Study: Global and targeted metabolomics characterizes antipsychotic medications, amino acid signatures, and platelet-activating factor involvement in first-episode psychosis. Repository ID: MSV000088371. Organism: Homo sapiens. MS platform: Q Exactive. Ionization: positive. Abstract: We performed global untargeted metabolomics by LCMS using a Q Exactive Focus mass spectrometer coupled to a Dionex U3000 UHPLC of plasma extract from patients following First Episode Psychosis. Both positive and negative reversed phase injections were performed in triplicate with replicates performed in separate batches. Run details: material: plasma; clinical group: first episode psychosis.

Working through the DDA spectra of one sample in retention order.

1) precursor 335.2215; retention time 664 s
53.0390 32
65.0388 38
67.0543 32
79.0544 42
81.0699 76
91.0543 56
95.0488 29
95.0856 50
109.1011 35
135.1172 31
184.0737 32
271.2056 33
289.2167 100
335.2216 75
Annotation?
Best formula C20H30O4 as [M+H]+; not identified further.
Peak assignments: 335.2216 = precursor; 289.2167 = C19H29O2+ (loss of CH2O2); 271.2056 = C19H27O+ (loss of CH2O2 + H2O); 184.0737 = C9H12O4+•; 135.1172 = C10H15+; 109.1011 = C8H13+; 95.0856 = C7H11+; 95.0488 = C6H7O+; 91.0543 = C7H7+; 81.0699 = C6H9+; 79.0544 = C6H7+; 67.0543 = C5H7+; 65.0388 = C5H5+; 53.0390 = C4H5+

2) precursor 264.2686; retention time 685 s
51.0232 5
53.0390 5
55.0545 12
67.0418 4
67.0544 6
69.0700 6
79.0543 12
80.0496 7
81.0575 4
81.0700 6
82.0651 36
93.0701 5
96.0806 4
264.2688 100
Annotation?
Ion formula C18H34N+; adduct and structure open. (p = 0.96).
Peak assignments: 264.2688 = precursor; 96.0806 = C6H10N+; 93.0701 = C7H9+; 82.0651 = C5H8N+; 81.0700 = C6H9+; 80.0496 = C5H6N+; 79.0543 = C6H7+; 69.0700 = C5H9+; 67.0544 = C5H7+; 55.0545 = C4H7+; 53.0390 = C4H5+; 51.0232 = C4H3+

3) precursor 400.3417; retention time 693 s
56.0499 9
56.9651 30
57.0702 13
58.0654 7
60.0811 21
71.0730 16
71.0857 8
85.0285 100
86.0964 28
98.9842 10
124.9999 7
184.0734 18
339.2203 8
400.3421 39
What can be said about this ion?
Ion formula C23H46NO4+; adduct and structure open. Likely class: Fatty Acyls. (p = 0.97).
Peak assignments: 400.3421 = precursor; 86.0964 = C5H12N+; 85.0285 = C4H5O2+; 71.0857 = C5H11+; 60.0811 = C3H10N+; 58.0654 = C3H8N+; 57.0702 = C4H9+; 56.0499 = C3H6N+

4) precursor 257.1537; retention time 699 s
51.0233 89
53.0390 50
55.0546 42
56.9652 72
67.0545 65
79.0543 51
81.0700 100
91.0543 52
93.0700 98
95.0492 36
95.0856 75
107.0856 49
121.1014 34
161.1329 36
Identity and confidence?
Ion formula probably C17H21O2+. (p = 0.69).
Peak assignments: 161.1329 = C12H17+ (loss of C5H4O2); 121.1014 = C9H13+; 107.0856 = C8H11+; 95.0856 = C7H11+; 95.0492 = C6H7O+; 93.0700 = C7H9+; 91.0543 = C7H7+; 81.0700 = C6H9+; 79.0543 = C6H7+; 67.0545 = C5H7+; 55.0546 = C4H7+; 53.0390 = C4H5+; 51.0233 = C4H3+

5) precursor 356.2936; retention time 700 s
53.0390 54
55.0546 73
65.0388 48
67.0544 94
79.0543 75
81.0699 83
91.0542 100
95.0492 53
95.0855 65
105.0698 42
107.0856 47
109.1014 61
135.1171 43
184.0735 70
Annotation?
Level 4: C24H38NO+.
Peak assignments: 135.1171 = C10H15+; 109.1014 = C8H13+; 107.0856 = C8H11+; 105.0698 = C8H9+; 95.0855 = C7H11+; 95.0492 = C6H7O+; 91.0542 = C7H7+; 81.0699 = C6H9+; 79.0543 = C6H7+; 67.0544 = C5H7+; 65.0388 = C5H5+; 55.0546 = C4H7+; 53.0390 = C4H5+

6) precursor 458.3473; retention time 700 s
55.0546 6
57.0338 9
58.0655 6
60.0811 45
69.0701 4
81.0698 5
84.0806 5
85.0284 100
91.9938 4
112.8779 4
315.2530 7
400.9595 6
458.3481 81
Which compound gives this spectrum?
Level 3: CAR 18:1;O2 | C25H47NO6 | [M+H]+.
Peak assignments: 458.3481 = precursor; 315.2530 = C18H35O4+; 85.0284 = C4H5O2+; 84.0806 = C5H10N+; 81.0698 = C6H9+; 69.0701 = C5H9+; 60.0811 = C3H10N+; 58.0655 = C3H8N+; 57.0338 = C3H5O+; 55.0546 = C4H7+

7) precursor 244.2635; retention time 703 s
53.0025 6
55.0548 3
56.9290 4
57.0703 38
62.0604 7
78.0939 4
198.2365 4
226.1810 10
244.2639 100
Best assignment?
C15H34NO+; most likely C15H33NO as [M+H]+. No structure assigned. (p = 0.96).
Structure candidates for C15H33NO [M+H]+, most likely first: laurixamine, CCCCCCCCCCCCOCCCN, p=0.30; 2-tridecoxyethanamine, CCCCCCCCCCCCCOCCN, p=0.05; not listed, p=0.65
Peak assignments: 244.2639 = precursor; 62.0604 = C2H8NO+; 57.0703 = C4H9+; 55.0548 = C4H7+

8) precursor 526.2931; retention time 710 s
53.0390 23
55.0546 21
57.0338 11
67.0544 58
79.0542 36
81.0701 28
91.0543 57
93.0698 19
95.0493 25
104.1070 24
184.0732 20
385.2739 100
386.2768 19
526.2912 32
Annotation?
Ion formula C27H45NO7P+; adduct and structure open. Likely class: Glycerophospholipids. (p = 0.97).
Peak assignments: 526.2912 = precursor; 385.2739 = C25H37O3+; 184.0732 = C5H15NO4P+; 104.1070 = C5H14NO+; 95.0493 = C6H7O+; 93.0698 = C7H9+; 91.0543 = C7H7+; 81.0701 = C6H9+; 79.0542 = C6H7+; 67.0544 = C5H7+; 57.0338 = C3H5O+; 55.0546 = C4H7+; 53.0390 = C4H5+
